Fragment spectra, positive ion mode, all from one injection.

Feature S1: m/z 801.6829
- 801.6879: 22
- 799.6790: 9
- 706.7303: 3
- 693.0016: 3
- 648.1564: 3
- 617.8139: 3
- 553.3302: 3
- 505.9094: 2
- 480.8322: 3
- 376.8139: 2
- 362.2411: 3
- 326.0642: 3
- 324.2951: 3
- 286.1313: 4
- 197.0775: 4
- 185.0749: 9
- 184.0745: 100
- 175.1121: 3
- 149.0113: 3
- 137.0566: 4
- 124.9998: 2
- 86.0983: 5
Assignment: Lipid: SM 41:1;O2 (C46H93N2O6P, [M+H]+). RT 10.8 min.

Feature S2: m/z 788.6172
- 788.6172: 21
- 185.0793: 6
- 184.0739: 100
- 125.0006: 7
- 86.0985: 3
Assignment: phosphatidylcholine; PC 36:1; C44H86NO8P; [M+H]+. RT 11.4 min.
Assigned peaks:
- 788.6172: C44H87NO8P+ precursor
- 184.0739: C5H15NO4P+
- 125.0006: C2H6O4P+

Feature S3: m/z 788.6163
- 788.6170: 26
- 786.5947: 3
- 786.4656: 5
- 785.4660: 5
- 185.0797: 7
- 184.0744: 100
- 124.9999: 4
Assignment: PC 36:1, C44H86NO8P, [M+H]+; phosphatidylcholine by its class-specific fragments. RT 10.4 min.

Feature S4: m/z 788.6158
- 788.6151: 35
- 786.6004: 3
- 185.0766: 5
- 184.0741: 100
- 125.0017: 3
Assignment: [M+H]+ of PC 36:1, C44H86NO8P (rule-based lipid annotation). Only the total of carbons and double bonds is known. RT 10.8 min.
Assigned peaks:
- 788.6151: C44H87NO8P+ precursor
- 184.0741: C5H15NO4P+

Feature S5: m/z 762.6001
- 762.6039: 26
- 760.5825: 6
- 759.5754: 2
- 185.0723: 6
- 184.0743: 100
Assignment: [M+H]+ of PC 34:0, C42H84NO8P (rule-based lipid annotation). RT 11.6 min.
Assigned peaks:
- 762.6039: C42H85NO8P+ precursor
- 184.0743: C5H15NO4P+

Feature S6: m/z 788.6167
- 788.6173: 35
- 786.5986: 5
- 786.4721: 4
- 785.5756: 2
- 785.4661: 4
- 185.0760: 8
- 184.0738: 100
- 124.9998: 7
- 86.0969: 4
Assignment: Level 3: PC 36:1 | C44H86NO8P | [M+H]+. RT 10.5 min.
Assigned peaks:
- 788.6173: C44H87NO8P+ precursor
- 184.0738: C5H15NO4P+
- 124.9998: C2H6O4P+

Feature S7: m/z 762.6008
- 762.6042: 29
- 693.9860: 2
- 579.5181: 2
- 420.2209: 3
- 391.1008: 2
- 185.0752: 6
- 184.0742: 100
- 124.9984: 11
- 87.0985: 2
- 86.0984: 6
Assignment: [M+H]+ of PC 34:0, C42H84NO8P (rule-based lipid annotation). RT 10.5 min.
Assigned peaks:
- 762.6042: C42H85NO8P+ precursor
- 184.0742: C5H15NO4P+

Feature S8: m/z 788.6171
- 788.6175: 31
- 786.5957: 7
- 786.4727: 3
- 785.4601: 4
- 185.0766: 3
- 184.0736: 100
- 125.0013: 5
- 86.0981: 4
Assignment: PC 36:1, C44H86NO8P, [M+H]+; phosphatidylcholine by its class-specific fragments. RT 10.5 min.
Assigned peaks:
- 788.6175: C44H87NO8P+ precursor
- 184.0736: C5H15NO4P+

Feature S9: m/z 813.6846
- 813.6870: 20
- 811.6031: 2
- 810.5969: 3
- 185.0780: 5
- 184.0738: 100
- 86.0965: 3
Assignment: [M+H]+ of SM 42:2;O2, C47H93N2O6P (rule-based lipid annotation). RT 10.7 min.
Assigned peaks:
- 813.6870: C47H94N2O6P+ precursor
- 184.0738: C5H15NO4P+

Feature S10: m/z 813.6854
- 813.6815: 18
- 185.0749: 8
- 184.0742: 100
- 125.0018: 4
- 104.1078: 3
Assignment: SM 42:2;O2, C47H93N2O6P, [M+H]+; sphingomyelin by its class-specific fragments. RT 11.2 min.
Assigned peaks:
- 813.6815: C47H94N2O6P+ precursor
- 184.0742: C5H15NO4P+

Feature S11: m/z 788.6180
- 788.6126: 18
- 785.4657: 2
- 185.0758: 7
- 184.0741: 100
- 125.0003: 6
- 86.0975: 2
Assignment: Fragments are those of a phosphatidylcholine. Mass fits PC 36:1, C44H86NO8P, as [M+H]+. Only the total of carbons and double bonds is known. RT 10.9 min.
Assigned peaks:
- 788.6126: C44H87NO8P+ precursor
- 184.0741: C5H15NO4P+
- 125.0003: C2H6O4P+

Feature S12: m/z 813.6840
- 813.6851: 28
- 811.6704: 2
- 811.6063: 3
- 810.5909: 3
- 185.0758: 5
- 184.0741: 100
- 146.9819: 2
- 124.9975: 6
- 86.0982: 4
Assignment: Lipid SM 42:2;O2 (C47H93N2O6P, [M+H]+); chains and positions are not fixed. Confidence 0.93. RT 10.6 min.
Assigned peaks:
- 813.6851: C47H94N2O6P+ precursor
- 184.0741: C5H15NO4P+
- 124.9975: C4HN2O3+

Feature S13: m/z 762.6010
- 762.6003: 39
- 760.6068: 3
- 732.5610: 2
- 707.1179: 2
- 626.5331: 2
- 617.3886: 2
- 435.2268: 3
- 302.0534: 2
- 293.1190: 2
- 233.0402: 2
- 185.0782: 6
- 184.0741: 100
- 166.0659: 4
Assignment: Lipid: PC 34:0 (C42H84NO8P, [M+H]+). Only the total of carbons and double bonds is known. RT 10.4 min.
Assigned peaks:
- 762.6003: C42H85NO8P+ precursor
- 184.0741: C5H15NO4P+

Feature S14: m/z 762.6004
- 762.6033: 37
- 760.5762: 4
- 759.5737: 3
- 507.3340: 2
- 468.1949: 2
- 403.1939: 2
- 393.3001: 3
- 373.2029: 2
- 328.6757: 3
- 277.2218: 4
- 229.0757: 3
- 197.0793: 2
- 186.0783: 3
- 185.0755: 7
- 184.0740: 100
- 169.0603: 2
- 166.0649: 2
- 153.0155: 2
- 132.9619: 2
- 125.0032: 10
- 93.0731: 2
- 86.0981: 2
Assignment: Level 3: PC 34:0 | C42H84NO8P | [M+H]+. RT 10.5 min.
Assigned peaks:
- 762.6033: C42H85NO8P+ precursor
- 184.0740: C5H15NO4P+

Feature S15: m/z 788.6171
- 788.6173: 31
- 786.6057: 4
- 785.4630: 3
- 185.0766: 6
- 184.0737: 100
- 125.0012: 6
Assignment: Lipid: PC 36:1 (C44H86NO8P, [M+H]+). Sum composition; the individual chains are not resolved. RT 11.4 min.
Assigned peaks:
- 788.6173: C44H87NO8P+ precursor
- 184.0737: C5H15NO4P+

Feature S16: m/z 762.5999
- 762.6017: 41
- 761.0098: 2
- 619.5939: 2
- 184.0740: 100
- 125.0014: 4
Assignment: phosphatidylcholine; PC 34:0; C42H84NO8P; [M+H]+. RT 11.1 min.
Assigned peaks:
- 762.6017: C42H85NO8P+ precursor
- 184.0740: C5H15NO4P+

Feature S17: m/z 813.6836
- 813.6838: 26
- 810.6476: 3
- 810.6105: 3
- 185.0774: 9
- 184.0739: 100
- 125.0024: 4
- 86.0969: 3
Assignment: sphingomyelin; SM 42:2;O2; C47H93N2O6P; [M+H]+. RT 10.6 min.
Assigned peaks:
- 813.6838: C47H94N2O6P+ precursor
- 184.0739: C5H15NO4P+

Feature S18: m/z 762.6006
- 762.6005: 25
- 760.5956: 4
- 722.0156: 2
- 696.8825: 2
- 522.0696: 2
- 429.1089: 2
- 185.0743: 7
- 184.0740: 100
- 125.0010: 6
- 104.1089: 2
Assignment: [M+H]+ of PC 34:0, C42H84NO8P (rule-based lipid annotation). Sum composition; the individual chains are not resolved. RT 10.5 min.
Assigned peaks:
- 762.6005: C42H85NO8P+ precursor
- 184.0740: C5H15NO4P+

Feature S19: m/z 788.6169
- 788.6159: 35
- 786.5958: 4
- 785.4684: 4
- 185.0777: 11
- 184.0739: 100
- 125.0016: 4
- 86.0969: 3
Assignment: [M+H]+ of PC 36:1, C44H86NO8P (rule-based lipid annotation). RT 11.4 min.
Assigned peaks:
- 788.6159: C44H87NO8P+ precursor
- 184.0739: C5H15NO4P+

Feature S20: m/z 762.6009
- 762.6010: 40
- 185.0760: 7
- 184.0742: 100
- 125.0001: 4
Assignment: phosphatidylcholine; PC 34:0; C42H84NO8P; [M+H]+. RT 11.1 min.
Assigned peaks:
- 762.6010: C42H85NO8P+ precursor
- 184.0742: C5H15NO4P+
- 125.0001: C2H6O4P+

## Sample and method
Acquired on: maXis 4G
Run type: blank
Title: Nobel twin study blood plasma
Keywords: blood, serum, twins, NAFLD, Cirrhosis
Accession: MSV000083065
